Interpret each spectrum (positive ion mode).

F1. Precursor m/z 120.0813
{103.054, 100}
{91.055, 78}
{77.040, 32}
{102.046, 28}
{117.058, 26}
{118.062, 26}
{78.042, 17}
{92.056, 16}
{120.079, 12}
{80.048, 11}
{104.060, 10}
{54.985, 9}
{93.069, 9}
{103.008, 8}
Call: Main product ions: 103.054 C8H7+, 91.055 C7H7+, 77.040 C6H5+. The ion is C8H10N+. (p = 1.00). Elutes at 0.6 min.

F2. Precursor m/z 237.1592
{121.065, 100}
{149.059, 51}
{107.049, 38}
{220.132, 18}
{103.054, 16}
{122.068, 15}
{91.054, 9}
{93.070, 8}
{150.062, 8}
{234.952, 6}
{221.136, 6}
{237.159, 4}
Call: Main product ions: 149.059 C9H9O2+, 121.065 C8H9O+, 107.049 C7H7O+. Ion C13H21N2O2+, likely [M+H]+ of C13H20N2O2; structure open. (p = 0.97). Elutes at 0.8 min.
Candidates for C13H20N2O2 [M+H]+, with the chance of each: NCCCCNC(=O)CCc1cccc(O)c1 (in silico): 0.17 | N-(4-aminobutyl)-3-(2-hydroxyphenyl)propanamide, NCCCCNC(=O)CCc1ccccc1O: 0.05 | other: 0.78

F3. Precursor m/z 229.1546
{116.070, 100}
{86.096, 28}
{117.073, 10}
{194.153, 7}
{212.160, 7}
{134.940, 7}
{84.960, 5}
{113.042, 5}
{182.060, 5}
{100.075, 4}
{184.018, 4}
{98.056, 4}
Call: Main product ions: 116.070 C5H10NO2+, 86.096 C5H12N+. Ion C11H21N2O3+, likely [M+H]+ of C11H20N2O3; structure open. (p = 0.91). Elutes at 1.0 min.

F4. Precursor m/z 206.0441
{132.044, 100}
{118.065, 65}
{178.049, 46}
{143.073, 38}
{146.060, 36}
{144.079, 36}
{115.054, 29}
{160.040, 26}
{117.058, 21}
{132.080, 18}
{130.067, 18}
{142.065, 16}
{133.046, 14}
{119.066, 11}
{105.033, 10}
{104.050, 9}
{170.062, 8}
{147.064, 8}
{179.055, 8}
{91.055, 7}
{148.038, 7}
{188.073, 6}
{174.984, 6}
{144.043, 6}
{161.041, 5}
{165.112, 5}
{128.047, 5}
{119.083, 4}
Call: Main product ions: 178.049 C9H8NO3+, 132.044 C8H6NO+, 118.065 C8H8N+, 115.054 C9H7+. Ion C10H8NO4+, likely [M+H]+ of C10H7NO4; structure open. (p = 0.98). Elutes at 1.1 min.
Candidates for C10H7NO4 [M+H]+, with the chance of each: xanthurenic acid, O=C(O)c1cc(O)c2cccc(O)c2n1: 0.23 | 3-hydroxykynurenic acid, O=C(O)c1[nH]c2ccccc2c(=O)c1O: 0.03 | other: 0.74

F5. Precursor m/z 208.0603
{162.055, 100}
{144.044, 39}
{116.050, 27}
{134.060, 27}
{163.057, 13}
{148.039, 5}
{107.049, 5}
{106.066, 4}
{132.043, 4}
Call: Assigned ions: 162.055 C9H8NO2+, 148.039 C8H6NO2+, 144.044 C9H6NO+, 134.060 C8H8NO+. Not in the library, but it fragments like 2-oxo-1,2,3,4-tetrahydroquinoline-4-carboxylic acid (O=C1CC(C(=O)O)c2ccccc2N1) offset by +15.9949 = +O. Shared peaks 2, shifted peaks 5. Ion C10H10NO4+, neutral C10H9NO4. The link is tentative. Elutes at 1.4 min.

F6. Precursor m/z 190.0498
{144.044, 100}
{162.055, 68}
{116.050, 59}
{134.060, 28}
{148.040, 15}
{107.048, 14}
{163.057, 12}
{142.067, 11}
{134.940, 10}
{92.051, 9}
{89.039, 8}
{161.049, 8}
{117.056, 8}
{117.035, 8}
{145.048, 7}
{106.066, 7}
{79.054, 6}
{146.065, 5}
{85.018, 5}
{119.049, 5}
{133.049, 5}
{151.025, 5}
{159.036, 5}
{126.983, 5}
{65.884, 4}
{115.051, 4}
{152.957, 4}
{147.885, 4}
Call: Fragment formulas: 162.055 C9H8NO2+, 144.044 C9H6NO+, 116.050 C8H6N+. The ion is C10H8NO3+. (p = 1.00). Elutes at 1.6 min.

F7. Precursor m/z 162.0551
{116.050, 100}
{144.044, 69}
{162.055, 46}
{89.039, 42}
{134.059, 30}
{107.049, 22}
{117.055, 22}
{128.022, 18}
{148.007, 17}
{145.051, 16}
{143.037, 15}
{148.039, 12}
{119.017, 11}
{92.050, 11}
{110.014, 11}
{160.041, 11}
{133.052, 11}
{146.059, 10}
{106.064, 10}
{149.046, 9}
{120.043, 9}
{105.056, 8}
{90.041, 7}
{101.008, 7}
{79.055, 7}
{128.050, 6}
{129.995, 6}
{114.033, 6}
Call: The ion is C9H8NO2+. (p = 1.00). Elutes at 1.6 min.

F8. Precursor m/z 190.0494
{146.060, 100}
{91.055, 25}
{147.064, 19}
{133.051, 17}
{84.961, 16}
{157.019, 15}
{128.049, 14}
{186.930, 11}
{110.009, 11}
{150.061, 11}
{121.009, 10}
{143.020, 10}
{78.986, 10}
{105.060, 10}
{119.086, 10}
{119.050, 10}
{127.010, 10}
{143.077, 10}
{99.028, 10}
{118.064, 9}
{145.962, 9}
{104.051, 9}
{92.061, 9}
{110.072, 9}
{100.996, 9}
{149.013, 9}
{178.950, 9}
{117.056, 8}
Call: Ion C10H8NO3+, likely [M+H]+ of C10H7NO3; structure open. (p = 0.93). Elutes at 2.1 min.
Candidates for C10H7NO3 [M+H]+, with the chance of each: O=C(O)c1ccc(O)c2ncccc12: 0.12 | other: 0.88

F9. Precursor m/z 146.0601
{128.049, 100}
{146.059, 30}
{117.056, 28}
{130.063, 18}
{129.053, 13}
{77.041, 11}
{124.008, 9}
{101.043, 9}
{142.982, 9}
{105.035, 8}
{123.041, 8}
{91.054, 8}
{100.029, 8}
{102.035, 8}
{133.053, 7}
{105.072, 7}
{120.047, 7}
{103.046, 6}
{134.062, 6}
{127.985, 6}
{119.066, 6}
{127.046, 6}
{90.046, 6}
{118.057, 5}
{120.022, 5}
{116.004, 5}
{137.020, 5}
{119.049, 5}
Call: Assigned ions: 128.049 C9H6N+, 91.054 C7H7+. The ion is C9H8NO+. May be an in-source fragment. (p = 1.00). Elutes at 2.5 min.

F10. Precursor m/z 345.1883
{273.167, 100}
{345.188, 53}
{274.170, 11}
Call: Ion C15H30NaO7+, likely [M+Na]+ of C15H30O7; structure open. (p = 0.98). Elutes at 3.8 min.
Candidates for C15H30O7 [M+Na]+, with the chance of each: CC(O)COC(C)COC(C)COC(C)COCCC(=O)O: 0.22 | CC(O)COC(C)COC(C)COC(C)COC(C)C(=O)O (in silico): 0.12 | CCCCOCCOCCOCCOCCOCCC(=O)O: 0.07 | other: 0.59

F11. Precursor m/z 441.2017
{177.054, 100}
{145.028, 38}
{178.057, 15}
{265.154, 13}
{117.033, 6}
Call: Losses: C10H8O3 (a feruloyl unit) to 265.154. Diagnostic: 177.054 feruloyl acylium. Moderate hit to Diferuloyl putrescine, COc1cc(C=CC(=O)NCCCCNC(=O)C=Cc2ccc(O)c(OC)c2)ccc1O; C24H28N2O6 as [M+H]+. The formula is firmer than the structure. Elutes at 4.0 min.

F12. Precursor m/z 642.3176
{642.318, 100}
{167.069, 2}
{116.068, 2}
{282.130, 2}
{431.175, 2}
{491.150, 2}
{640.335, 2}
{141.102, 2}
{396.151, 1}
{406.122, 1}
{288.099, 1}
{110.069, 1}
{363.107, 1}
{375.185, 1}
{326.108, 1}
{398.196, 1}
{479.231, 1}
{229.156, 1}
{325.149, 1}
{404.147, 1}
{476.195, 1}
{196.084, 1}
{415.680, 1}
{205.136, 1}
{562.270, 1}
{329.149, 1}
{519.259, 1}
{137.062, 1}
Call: Not annotated. Elutes at 4.2 min.

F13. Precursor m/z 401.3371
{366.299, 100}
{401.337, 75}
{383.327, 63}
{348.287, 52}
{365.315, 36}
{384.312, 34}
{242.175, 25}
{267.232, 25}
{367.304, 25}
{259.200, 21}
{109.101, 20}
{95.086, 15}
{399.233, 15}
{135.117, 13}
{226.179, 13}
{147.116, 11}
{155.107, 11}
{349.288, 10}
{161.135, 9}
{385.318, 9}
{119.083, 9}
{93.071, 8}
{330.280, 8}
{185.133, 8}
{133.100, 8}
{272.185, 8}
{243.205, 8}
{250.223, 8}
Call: Main product ions: 384.312 C22H42NO4+, 383.327 C22H43N2O3+, 366.299 C22H40NO3+, 365.315 C22H41N2O2+, 348.287 C22H38NO2+, 242.175 C13H24NO3+. Ion C22H45N2O4+, likely [M+H]+ of C22H44N2O4; structure open. (p = 0.95). Elutes at 4.5 min.

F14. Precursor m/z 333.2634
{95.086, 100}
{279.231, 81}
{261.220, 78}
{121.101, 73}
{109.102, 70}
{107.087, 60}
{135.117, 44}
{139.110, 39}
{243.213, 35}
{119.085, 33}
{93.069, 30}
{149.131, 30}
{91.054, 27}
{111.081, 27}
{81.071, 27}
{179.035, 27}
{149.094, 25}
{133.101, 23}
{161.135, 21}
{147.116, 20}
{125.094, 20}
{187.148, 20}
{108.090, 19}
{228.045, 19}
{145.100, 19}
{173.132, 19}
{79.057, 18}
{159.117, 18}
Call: Main product ions: 279.231 C18H31O2+, 261.220 C18H29O+, 121.101 C9H13+, 95.086 C7H11+. The ion is C18H37O5+. (p = 0.99). Elutes at 4.7 min.

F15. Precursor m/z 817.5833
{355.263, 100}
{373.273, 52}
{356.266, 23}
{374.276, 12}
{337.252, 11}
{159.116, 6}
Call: Fragments: 373.273 C24H37O3+, 355.263 C24H35O2+. The ion is C48H81O10+. (p = 1.00). Elutes at 4.8 min.
Candidates for C24H40O5 [2M+H]+, with the chance of each: cholic acid, CC(CCC(=O)O)C1CCC2C3C(O)CC4CC(O)CCC4(C)C3CC(O)C12C: 0.30 | other: 0.70

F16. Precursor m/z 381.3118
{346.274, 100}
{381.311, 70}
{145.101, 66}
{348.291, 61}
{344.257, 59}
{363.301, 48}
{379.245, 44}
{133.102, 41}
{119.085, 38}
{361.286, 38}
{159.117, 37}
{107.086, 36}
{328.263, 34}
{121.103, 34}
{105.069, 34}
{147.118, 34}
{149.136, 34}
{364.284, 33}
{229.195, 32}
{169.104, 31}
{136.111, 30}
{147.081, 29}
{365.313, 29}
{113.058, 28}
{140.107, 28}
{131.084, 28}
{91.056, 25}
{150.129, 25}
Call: Fragment formulas: 363.301 C22H39N2O2+, 346.274 C22H36NO2+, 145.101 C11H13+, 133.102 C10H13+. Ion formula probably C22H41N2O3+. (p = 0.56). Elutes at 5.1 min.

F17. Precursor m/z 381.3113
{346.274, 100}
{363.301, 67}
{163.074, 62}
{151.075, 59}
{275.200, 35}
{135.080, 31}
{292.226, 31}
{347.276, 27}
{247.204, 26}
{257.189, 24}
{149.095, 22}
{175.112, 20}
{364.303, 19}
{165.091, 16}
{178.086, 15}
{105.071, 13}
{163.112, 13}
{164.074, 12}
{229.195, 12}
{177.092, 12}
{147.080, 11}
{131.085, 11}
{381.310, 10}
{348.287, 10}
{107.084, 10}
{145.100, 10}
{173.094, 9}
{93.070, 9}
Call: Fragments: 363.301 C22H39N2O2+, 346.274 C22H36NO2+, 163.074 C10H11O2+. Ion formula probably C22H41N2O3+. (p = 0.55). Elutes at 5.2 min.

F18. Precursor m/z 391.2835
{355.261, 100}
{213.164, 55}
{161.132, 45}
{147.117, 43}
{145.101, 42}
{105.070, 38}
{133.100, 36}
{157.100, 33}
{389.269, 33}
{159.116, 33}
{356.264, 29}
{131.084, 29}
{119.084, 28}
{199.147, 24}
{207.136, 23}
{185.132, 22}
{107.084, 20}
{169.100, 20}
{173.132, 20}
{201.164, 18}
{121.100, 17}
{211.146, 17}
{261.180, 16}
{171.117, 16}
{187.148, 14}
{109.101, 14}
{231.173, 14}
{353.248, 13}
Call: Fragment formulas: 355.261 C24H35O2+, 213.164 C16H21+, 161.132 C12H17+, 147.117 C11H15+. The ion is C24H39O4+. (p = 1.00). Elutes at 5.3 min.

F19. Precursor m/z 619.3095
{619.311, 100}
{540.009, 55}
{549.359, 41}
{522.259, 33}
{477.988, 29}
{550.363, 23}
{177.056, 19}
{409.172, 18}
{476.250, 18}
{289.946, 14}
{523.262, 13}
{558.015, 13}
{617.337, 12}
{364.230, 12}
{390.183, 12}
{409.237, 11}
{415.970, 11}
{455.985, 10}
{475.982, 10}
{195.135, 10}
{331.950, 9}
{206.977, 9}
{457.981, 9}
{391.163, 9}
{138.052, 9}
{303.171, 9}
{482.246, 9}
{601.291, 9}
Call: No confident match or formula. Elutes at 5.3 min.

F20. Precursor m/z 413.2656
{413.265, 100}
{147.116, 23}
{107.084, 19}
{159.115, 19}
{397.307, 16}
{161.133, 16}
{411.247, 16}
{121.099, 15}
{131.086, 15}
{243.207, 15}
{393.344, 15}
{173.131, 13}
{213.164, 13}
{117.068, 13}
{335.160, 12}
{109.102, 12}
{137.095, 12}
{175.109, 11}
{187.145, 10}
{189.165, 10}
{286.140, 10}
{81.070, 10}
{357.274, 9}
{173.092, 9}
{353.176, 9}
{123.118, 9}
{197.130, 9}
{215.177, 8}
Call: Fragments: 161.133 C12H17+, 147.116 C11H15+, 131.086 C10H11+. Ion C24H38NaO4+, likely [M+Na]+ of C24H38O4; structure open. Likely class: Steroids and steroid derivatives. (p = 1.00). Elutes at 5.5 min.
Candidates for C24H38O4 [M+Na]+, with the chance of each: Apocholic acid, CC(CCC(=O)O)C1CCC2=C3CCC4CC(O)CCC4(C)C3CC(O)C21C: 0.30 | COC(=O)CC(C)C1CCC2C3C(O)CC4CC(=O)CCC4(C)C3CCC12C: 0.11 | CC(CCC(=O)O)C1CCC2C3CC(=O)C4CC(O)CCC4(C)C3CCC12C: 0.09 | other: 0.50

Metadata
Sample origin: Mus musculus
Acquired on: maXis
Run details: material: feces; method: C18 reverse phase, positive ESI LC-MS/MS; time: day of treatment: d3; treatment: GOS in drinking water; treatment stage: Treatment
